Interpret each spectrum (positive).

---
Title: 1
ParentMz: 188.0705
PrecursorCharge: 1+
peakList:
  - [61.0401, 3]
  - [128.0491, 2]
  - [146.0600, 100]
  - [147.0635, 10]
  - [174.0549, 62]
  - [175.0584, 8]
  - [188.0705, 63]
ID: Ion formula C11H10NO2+; adduct and structure open. Estimated probability 1.00. It comes off at 192 s.
Peak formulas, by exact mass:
  188.0705 C11H10NO2+ (precursor)
  174.0549 C10H8NO2+
  146.0600 C9H8NO+

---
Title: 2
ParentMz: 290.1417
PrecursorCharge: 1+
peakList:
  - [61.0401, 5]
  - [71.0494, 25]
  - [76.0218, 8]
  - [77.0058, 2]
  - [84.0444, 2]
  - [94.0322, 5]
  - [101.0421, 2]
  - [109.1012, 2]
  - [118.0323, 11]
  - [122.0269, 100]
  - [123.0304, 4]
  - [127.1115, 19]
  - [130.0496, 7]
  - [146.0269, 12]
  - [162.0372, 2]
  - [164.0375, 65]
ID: Likely formula C13H23NO4S ([M+H]+, ion C13H24NO4S+). Estimated probability 0.94. It comes off at 192 s.
Peak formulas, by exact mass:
  164.0375 C5H10NO3S+
  146.0269 C5H8NO2S+
  130.0496 C5H8NO3+
  127.1115 C8H15O+
  122.0269 C3H8NO2S+
  118.0323 C4H8NOS+
  94.0322 C2H8NOS+
  76.0218 C2H6NS+
  71.0494 C4H7O+

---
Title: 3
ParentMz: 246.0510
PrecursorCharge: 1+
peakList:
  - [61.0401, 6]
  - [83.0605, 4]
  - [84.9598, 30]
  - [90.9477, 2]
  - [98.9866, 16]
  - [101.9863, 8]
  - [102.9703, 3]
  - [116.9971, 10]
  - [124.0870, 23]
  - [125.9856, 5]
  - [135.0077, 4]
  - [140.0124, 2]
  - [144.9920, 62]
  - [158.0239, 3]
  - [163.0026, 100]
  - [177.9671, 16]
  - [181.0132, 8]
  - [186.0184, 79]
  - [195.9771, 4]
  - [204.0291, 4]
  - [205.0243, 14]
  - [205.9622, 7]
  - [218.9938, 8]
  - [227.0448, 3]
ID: Unknown. It comes off at 193 s.

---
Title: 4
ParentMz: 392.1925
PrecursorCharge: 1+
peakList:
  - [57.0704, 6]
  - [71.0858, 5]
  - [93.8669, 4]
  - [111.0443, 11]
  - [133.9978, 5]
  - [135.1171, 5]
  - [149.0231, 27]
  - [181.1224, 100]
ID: Likely formula C17H26O9 ([M+NH4]+, ion C17H30NO9+). Estimated probability 0.94. It comes off at 195 s.
Peak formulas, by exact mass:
  181.1224 C11H17O2+
  149.0231 C8H5O3+
  135.1171 C10H15+
  111.0443 C6H7O2+
  71.0858 C5H11+
  57.0704 C4H9+

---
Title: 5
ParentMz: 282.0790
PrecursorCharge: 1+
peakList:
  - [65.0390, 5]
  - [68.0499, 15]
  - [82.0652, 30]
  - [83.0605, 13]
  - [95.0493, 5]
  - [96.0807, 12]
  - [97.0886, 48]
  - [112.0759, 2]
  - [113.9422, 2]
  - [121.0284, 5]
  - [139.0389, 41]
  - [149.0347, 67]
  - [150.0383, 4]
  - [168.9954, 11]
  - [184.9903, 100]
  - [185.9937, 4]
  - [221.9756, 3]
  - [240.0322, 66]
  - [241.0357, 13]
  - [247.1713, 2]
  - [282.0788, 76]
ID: Ion formula C13H16NO4S+; adduct and structure open. Estimated probability 0.99. It comes off at 200 s.
Peak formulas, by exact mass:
  282.0788 C13H16NO4S+ (precursor)
  240.0322 C10H10NO4S+
  184.9903 C7H5O4S+
  168.9954 C7H5O3S+
  139.0389 C7H7O3+
  121.0284 C7H5O2+
  96.0807 C6H10N+
  95.0493 C6H7O+
  82.0652 C5H8N+
  68.0499 C4H6N+
  65.0390 C5H5+

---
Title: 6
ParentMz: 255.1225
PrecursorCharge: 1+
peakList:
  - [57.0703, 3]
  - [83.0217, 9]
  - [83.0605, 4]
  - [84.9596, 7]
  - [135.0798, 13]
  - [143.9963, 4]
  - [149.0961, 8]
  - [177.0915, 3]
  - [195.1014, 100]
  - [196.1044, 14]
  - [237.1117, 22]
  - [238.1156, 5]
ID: Likely formula C13H18O5 ([M+H]+, ion C13H19O5+). Estimated probability 0.96. It comes off at 205 s.
Peak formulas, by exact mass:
  237.1117 C13H17O4+
  195.1014 C11H15O3+
  149.0961 C10H13O+
  135.0798 C9H11O+
Chance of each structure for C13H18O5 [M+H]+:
  3,4-dimethyl-5-carboxyethyl-2-furanbutanoic acid, Cc1c(CCCC(=O)O)oc(CCC(=O)O)c1C: 49%
  4-methyl-5-carboxyethyl-2-furanpentanoic acid, Cc1cc(CCCCC(=O)O)oc1CCC(=O)O: 11%
  something else: 40%

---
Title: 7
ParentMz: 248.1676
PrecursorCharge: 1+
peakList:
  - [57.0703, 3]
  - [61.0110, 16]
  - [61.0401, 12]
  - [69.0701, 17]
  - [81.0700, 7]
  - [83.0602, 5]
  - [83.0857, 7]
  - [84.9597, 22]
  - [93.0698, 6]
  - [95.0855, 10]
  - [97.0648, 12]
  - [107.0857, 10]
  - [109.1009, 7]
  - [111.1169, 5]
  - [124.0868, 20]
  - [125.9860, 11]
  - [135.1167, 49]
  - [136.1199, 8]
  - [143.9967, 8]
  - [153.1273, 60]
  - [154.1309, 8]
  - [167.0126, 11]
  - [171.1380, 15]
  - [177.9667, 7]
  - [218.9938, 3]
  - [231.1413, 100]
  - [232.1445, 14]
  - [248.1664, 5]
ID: Ion formula C12H26NO2S+; adduct and structure open. Estimated probability 0.93. It comes off at 206 s.
Peak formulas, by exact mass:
  248.1664 C12H26NO2S+ (precursor)
  231.1413 C12H23O2S+
  171.1380 C10H19O2+
  153.1273 C10H17O+
  135.1167 C10H15+
  111.1169 C8H15+
  109.1009 C8H13+
  107.0857 C8H11+
  97.0648 C6H9O+
  95.0855 C7H11+
  93.0698 C7H9+
  83.0857 C6H11+
  81.0700 C6H9+
  69.0701 C5H9+
  61.0110 C2H5S+

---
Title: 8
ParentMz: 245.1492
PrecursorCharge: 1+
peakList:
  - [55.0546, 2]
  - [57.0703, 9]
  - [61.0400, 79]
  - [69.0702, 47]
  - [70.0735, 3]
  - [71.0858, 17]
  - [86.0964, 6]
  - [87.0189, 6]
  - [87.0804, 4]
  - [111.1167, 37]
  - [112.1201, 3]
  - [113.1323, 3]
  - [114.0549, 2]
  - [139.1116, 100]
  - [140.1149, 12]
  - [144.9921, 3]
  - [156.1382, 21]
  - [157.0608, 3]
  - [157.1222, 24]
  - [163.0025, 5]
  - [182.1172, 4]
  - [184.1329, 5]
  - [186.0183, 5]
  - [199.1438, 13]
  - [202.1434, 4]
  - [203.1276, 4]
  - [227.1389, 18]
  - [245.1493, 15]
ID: Ion formula C11H21N2O4+; adduct and structure open. Estimated probability 1.00. It comes off at 214 s.
Peak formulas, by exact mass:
  245.1493 C11H21N2O4+ (precursor)
  227.1389 C11H19N2O3+
  203.1276 C10H19O4+
  202.1434 C10H20NO3+
  199.1438 C10H19N2O2+
  184.1329 C10H18NO2+
  182.1172 C10H16NO2+
  157.1222 C9H17O2+
  156.1382 C9H18NO+
  139.1116 C9H15O+
  111.1167 C8H15+
  87.0804 C5H11O+
  87.0189 C2H3N2O2+
  86.0964 C5H12N+
  71.0858 C5H11+
  69.0702 C5H9+
  57.0703 C4H9+

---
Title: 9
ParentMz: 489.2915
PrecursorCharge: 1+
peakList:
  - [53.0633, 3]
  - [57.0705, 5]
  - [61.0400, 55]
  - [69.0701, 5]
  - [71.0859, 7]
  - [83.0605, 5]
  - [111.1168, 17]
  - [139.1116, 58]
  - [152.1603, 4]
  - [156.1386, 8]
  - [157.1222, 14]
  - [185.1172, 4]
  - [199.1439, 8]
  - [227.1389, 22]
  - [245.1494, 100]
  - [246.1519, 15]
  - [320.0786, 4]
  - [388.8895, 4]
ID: Ion formula C22H41N4O8+; adduct and structure open. Class: Carboxylic acids and derivatives. Estimated probability 0.92. It comes off at 215 s.
Peak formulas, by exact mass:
  245.1494 C11H21N2O4+
  227.1389 C11H19N2O3+
  199.1439 C10H19N2O2+
  185.1172 C10H17O3+
  157.1222 C9H17O2+
  156.1386 C9H18NO+
  139.1116 C9H15O+
  111.1168 C8H15+
  83.0605 C4H7N2+
  71.0859 C5H11+
  69.0701 C5H9+
  57.0705 C4H9+

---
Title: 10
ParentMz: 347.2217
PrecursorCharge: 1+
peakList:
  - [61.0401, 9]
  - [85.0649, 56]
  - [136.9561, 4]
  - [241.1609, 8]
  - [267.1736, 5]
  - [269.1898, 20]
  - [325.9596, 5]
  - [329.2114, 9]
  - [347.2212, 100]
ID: Likely formula C21H30O4 ([M+H]+, ion C21H31O4+). Estimated probability 0.85. It comes off at 223 s.
Peak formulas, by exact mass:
  347.2212 C21H31O4+ (precursor)
  329.2114 C21H29O3+
  269.1898 C19H25O+
  267.1736 C19H23O+
  85.0649 C5H9O+
Chance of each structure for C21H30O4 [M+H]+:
  CC(=O)C1CCC2C3C(=O)C=C4CC(O)CCC4(C)C3C(O)CC12C: 15%
  6beta,11alpha-Dihydroxyprogesterone, CC(=O)C1CCC2C3CC(O)C4=CC(=O)CCC4(C)C3C(O)CC12C: 11%
  CC(=O)C1CCC2C3CC(O)C4=CC(=O)CC(O)C4(C)C3CCC12C: 6%
  something else: 68%

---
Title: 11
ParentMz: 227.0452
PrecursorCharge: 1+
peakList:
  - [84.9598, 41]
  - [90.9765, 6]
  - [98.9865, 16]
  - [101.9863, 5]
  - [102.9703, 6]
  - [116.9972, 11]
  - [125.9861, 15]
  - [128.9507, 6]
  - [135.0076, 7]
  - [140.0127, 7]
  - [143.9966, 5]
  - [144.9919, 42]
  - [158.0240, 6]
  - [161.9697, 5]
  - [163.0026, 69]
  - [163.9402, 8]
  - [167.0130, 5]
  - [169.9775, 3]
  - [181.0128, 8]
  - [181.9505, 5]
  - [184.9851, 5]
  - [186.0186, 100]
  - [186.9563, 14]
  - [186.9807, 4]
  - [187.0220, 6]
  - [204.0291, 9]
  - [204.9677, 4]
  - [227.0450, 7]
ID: No confident match or formula. It comes off at 236 s.

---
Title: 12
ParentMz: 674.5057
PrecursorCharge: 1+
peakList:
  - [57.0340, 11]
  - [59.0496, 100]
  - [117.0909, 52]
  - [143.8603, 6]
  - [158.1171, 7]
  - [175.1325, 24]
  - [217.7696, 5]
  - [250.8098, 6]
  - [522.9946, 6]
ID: Best structure, with high confidence: PPG (11), CC(O)COC(C)COC(C)COC(C)COC(C)COC(C)COC(C)COC(C)COC(C)COC(C)COC(C)CO (C33H68O12, [M+NH4]+). Estimated probability 0.92. It comes off at 288 s.
Peak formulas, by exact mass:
  175.1325 C9H19O3+
  158.1171 C8H16NO2+
  117.0909 C6H13O2+
  59.0496 C3H7O+
  57.0340 C3H5O+
Chance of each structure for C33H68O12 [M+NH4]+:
  PPG (11), CC(O)COC(C)COC(C)COC(C)COC(C)COC(C)COC(C)COC(C)COC(C)COC(C)COC(C)CO: 92%
  something else: 8%

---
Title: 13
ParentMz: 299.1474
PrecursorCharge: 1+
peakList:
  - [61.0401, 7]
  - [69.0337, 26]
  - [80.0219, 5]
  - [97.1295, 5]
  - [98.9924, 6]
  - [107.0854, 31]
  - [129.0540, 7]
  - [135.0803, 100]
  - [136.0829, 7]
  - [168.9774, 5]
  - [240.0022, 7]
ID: Ion formula C15H23O6+; adduct and structure open. Estimated probability 0.97. It comes off at 288 s.
Peak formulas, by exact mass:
  135.0803 C9H11O+
  129.0540 C6H9O3+
  107.0854 C8H11+
  69.0337 C4H5O+

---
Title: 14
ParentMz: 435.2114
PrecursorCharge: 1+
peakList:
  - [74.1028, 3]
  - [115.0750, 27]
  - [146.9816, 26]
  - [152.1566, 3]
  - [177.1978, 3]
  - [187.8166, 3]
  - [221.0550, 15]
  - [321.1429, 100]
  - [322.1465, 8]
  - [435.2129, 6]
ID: Likely formula C18H37O8P ([M+Na]+, ion C18H37NaO8P+). Estimated probability 0.97. It comes off at 306 s.
Peak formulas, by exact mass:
  435.2129 C18H37NaO8P+ (precursor)
  321.1429 C12H27NaO6P+
  221.0550 C6H15NaO5P+
  146.9816 C2H5NaO4P+
  115.0750 C6H11O2+
Chance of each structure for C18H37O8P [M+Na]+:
  bis(2-butoxyethyl) 2-(4-oxobutoxy)ethyl phosphate, CCCCOCCOP(=O)(OCCOCCCC)OCCOCCCC=O: 11%
  CCCCOCCOP(=O)(OCCOCCCC)OCCOC(=O)CCC (in silico): 8%
  CCCCOCCOP(=O)(OCCOCCCC)OCCOC(=O)C(C)C (in silico): 3%
  something else: 78%

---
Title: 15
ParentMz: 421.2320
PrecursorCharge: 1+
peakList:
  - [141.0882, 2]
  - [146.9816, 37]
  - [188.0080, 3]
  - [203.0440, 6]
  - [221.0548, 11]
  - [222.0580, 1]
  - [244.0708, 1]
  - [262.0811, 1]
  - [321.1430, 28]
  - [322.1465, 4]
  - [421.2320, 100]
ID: Ion formula C18H39NaO7P+; adduct and structure open. Class: Organic phosphoric acids and derivatives. Estimated probability 1.00. It comes off at 313 s.
Peak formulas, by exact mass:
  421.2320 C18H39NaO7P+ (precursor)
  321.1430 C12H27NaO6P+
  221.0548 C6H15NaO5P+
  203.0440 C6H13NaO4P+
  146.9816 C2H5NaO4P+
  141.0882 C6H14NaO2+

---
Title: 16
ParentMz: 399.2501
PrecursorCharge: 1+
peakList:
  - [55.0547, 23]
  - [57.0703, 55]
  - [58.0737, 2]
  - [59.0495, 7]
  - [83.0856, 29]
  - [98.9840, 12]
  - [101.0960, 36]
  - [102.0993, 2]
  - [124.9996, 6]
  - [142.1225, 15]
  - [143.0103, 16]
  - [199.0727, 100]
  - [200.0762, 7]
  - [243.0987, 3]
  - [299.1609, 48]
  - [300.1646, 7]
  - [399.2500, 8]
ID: Ion formula C18H40O7P+; adduct and structure open. Class: Organic phosphoric acids and derivatives. Estimated probability 1.00. It comes off at 313 s.
Peak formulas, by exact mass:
  399.2500 C18H40O7P+ (precursor)
  299.1609 C12H28O6P+
  199.0727 C6H16O5P+
  143.0103 C2H8O5P+
  124.9996 C2H6O4P+
  101.0960 C6H13O+
  98.9840 H4O4P+
  83.0856 C6H11+
  59.0495 C3H7O+
  57.0703 C4H9+
  55.0547 C4H7+

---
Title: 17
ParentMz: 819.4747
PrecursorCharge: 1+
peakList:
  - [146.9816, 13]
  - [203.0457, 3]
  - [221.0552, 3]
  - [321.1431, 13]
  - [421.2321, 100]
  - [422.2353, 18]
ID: Ion formula C36H78NaO14P2+; adduct and structure open. Class: Organic phosphoric acids and derivatives. Estimated probability 0.99. It comes off at 314 s.
Peak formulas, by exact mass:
  421.2321 C18H39NaO7P+
  321.1431 C12H27NaO6P+

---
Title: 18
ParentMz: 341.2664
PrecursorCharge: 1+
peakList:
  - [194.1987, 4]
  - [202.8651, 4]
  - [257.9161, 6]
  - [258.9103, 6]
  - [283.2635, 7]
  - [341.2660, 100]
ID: Unknown. It comes off at 323 s.

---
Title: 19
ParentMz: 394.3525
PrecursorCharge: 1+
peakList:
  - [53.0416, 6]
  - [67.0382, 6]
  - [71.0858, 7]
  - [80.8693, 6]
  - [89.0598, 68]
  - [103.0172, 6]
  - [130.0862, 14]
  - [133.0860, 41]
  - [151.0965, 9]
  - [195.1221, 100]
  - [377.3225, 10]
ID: Likely formula C21H44O5 ([M+NH4]+, ion C21H48NO5+). Estimated probability 0.95. It comes off at 330 s.
Peak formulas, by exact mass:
  195.1221 C8H19O5+
  151.0965 C6H15O4+
  71.0858 C5H11+
Chance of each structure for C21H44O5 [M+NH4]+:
  2-[2-[2-(2-tridecoxyethoxy)ethoxy]ethoxy]ethanol, CCCCCCCCCCCCCOCCOCCOCCOCCO: 13%
  2-[2-[2-(2-tridecan-7-yloxyethoxy)ethoxy]ethoxy]ethanol, CCCCCCC(CCCCCC)OCCOCCOCCOCCO: 6%
  CCCCCCCCCCCC(C)OCCOCCOCCOCCO (in silico): 4%
  something else: 77%

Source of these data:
Organism: Rattus norvegicus
Mass spectrometer: Q Exactive
Preparation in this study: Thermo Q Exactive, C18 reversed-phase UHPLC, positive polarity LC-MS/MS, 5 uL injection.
Method: C18 RP-UHPLC, Q Exactive, positive mode
Material: urine
